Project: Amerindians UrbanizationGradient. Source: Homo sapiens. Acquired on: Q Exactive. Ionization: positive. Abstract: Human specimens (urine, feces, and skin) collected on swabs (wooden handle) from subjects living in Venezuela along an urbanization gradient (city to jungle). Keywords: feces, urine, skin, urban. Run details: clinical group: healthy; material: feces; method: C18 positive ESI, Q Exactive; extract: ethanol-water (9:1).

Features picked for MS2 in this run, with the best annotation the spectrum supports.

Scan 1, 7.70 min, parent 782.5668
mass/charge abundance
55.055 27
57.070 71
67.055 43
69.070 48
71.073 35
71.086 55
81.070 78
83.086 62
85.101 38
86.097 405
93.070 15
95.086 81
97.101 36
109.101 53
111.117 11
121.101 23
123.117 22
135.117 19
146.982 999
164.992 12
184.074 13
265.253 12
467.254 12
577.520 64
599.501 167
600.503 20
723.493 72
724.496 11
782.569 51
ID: [M+Na]+ of PC 34:1, C42H82NO8P.

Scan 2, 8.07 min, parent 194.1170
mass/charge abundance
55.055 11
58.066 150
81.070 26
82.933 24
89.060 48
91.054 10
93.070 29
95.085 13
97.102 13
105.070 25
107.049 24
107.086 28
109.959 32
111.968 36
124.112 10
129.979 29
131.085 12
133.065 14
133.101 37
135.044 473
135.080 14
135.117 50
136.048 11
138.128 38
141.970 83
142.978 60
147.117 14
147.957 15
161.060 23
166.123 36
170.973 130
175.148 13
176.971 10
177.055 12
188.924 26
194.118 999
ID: The ion is C11H16NO2+.
Possible structures (probability): 4-[2-(methylamino)propyl]benzoic acid, CNC(C)Cc1ccc(C(=O)O)cc1 as [M+H]+ (6%); 3,4-Methylenedioxy-N-methylamphetamine (MDMA), CNC(C)Cc1ccc2c(c1)OCO2 as [M+H]+ (6%); (4-carboxyphenyl)methyl-trimethylazanium, C[N+](C)(C)Cc1ccc(C(=O)O)cc1 as [M]+ (5%); not listed (83%)

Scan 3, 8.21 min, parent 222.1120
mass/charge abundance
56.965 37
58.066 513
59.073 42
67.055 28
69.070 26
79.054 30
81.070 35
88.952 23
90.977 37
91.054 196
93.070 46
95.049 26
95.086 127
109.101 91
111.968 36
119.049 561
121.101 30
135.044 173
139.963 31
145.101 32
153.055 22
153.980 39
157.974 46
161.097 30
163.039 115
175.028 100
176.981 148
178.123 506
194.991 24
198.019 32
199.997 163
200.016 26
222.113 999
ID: The ion is C12H16NO3+.
Possible structures for C12H16NO3 [M]+ (probability): C[N+](C)(C)CC(=O)c1ccc(C(=O)O)cc1 (in silico) (10%); C[N+](C)(C)C(C(=O)O)C(=O)c1ccccc1 (in silico) (10%); not listed (80%)

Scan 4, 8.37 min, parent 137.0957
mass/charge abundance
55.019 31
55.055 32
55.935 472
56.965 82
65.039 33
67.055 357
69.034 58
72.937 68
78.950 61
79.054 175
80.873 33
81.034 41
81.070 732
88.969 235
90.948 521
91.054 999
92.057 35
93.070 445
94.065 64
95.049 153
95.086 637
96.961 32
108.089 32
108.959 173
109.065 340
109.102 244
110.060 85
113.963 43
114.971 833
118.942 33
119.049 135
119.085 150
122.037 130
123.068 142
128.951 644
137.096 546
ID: The ion is C9H13O+.

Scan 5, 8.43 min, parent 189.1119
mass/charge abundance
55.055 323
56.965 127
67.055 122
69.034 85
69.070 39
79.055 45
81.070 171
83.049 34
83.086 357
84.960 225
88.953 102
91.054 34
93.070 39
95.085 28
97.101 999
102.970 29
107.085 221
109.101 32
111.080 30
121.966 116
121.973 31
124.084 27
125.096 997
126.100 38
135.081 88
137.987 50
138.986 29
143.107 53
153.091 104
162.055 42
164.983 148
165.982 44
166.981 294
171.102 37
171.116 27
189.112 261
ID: Ion C9H17O4+, likely [M+H]+ of C9H16O4; structure open.
Possible structures for C9H16O4 [M+H]+ (probability): Azelaic acid, O=C(O)CCCCCCCC(=O)O (14%); not listed (86%)

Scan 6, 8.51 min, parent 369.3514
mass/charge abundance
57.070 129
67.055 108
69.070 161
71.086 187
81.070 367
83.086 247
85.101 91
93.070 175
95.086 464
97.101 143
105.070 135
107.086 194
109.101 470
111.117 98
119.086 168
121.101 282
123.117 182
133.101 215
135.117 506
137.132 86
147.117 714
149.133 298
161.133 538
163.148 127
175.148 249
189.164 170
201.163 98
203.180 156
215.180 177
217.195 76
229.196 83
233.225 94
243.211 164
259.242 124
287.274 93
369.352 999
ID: The ion is C27H45+. Likely class: Steroids and steroid derivatives.

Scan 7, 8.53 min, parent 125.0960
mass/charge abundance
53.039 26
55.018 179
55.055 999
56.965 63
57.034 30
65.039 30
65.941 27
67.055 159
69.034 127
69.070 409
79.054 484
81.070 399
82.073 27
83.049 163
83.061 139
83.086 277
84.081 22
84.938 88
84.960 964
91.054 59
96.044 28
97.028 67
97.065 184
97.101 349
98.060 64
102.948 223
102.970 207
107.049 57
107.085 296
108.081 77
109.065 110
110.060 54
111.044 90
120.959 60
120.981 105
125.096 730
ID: The ion is C8H13O+.

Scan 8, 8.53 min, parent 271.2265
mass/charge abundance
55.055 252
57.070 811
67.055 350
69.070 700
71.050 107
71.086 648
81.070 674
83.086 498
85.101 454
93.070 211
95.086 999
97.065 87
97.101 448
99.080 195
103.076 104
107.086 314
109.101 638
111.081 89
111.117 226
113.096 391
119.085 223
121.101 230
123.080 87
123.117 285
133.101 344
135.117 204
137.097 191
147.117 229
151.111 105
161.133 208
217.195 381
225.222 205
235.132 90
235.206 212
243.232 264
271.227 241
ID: Level 3: related to FA 18:2;O, with -C2H2 (-26.0157 Da). Ion C16H31O3+, neutral C16H30O3. Likely change: C2H2 fewer. The formula is firmer than the structure.

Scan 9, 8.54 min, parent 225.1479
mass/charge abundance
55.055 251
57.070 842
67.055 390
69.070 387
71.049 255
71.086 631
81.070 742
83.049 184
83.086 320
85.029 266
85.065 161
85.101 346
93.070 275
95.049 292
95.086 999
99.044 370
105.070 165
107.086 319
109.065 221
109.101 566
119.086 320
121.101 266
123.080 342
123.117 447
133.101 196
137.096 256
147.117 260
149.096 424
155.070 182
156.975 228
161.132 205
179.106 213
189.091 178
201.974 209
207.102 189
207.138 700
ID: Ion C13H21O3+, likely [M+H]+ of C13H20O3; structure open.

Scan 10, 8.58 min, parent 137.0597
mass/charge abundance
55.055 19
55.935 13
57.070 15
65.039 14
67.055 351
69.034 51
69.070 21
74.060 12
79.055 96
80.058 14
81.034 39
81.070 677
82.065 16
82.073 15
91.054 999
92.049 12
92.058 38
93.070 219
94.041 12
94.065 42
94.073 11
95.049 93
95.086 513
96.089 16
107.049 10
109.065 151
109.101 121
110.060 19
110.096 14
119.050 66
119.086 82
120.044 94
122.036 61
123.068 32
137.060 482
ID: The ion is C8H9O2+.

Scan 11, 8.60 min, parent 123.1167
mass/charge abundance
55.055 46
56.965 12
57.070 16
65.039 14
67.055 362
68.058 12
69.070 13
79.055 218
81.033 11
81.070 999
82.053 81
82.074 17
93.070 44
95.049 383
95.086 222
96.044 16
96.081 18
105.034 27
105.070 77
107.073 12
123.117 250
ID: The ion is C9H15+.

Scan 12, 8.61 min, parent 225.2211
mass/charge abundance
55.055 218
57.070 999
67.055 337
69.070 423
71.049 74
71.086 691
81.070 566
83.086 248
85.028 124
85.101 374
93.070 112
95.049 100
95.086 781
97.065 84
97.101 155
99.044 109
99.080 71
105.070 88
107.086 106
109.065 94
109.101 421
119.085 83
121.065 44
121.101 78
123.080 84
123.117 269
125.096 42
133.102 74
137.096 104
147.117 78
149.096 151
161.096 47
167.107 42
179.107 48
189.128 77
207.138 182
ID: The ion is C15H29O+.

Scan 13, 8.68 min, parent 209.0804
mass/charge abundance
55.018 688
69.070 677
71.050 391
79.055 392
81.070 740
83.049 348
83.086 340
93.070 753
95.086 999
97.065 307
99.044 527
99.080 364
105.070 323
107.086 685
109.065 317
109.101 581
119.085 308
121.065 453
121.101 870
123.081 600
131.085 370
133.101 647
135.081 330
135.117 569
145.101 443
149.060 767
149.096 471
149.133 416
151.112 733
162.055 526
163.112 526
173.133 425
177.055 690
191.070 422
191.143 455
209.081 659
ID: The ion is C11H13O4+.

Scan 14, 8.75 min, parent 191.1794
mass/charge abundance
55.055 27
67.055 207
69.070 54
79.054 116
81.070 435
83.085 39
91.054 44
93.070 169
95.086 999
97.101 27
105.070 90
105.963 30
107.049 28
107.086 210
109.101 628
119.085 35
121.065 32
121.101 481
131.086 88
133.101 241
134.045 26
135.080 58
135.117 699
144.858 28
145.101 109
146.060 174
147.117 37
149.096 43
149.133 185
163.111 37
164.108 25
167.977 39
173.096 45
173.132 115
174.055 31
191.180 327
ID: The ion is C14H23+.

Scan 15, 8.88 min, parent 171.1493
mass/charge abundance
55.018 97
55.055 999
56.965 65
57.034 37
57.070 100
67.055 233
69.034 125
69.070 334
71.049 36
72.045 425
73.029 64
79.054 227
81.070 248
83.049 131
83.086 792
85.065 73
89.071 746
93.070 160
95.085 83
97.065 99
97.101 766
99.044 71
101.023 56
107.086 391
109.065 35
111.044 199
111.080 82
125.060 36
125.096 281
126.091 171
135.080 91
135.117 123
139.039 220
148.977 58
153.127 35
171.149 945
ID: The ion is C9H19N2O+.

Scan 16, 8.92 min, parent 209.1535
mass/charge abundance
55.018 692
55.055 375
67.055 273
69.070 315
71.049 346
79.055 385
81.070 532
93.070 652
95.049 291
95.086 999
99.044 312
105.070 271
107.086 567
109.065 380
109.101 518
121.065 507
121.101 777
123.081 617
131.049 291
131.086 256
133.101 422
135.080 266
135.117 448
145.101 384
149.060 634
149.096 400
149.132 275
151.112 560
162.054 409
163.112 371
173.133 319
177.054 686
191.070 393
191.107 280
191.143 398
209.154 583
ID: Ion C13H21O2+, likely [M+H]+ of C13H20O2; structure open.

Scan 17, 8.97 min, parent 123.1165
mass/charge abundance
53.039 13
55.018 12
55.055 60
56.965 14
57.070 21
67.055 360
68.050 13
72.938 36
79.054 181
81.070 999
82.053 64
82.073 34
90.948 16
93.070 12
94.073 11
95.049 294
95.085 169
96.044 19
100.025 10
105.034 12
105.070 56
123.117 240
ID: The ion is C9H15+.

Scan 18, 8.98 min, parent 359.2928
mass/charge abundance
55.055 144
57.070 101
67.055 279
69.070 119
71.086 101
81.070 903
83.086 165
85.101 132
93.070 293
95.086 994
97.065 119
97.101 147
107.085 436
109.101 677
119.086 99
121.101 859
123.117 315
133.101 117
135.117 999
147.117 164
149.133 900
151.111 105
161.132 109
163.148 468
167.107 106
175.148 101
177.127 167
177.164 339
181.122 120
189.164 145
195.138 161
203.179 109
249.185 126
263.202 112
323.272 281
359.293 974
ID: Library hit: Lithocholic acid; C24H40O3; [M+H-H2O]+; CC(CCC(=O)O)C1CCC2C3CCC4CC(O)CCC4(C)C3CCC12C. A positional isomer or stereoisomer could give the same spectrum. Compound class: Lipids and lipid-like molecules / Steroids and steroid derivatives.
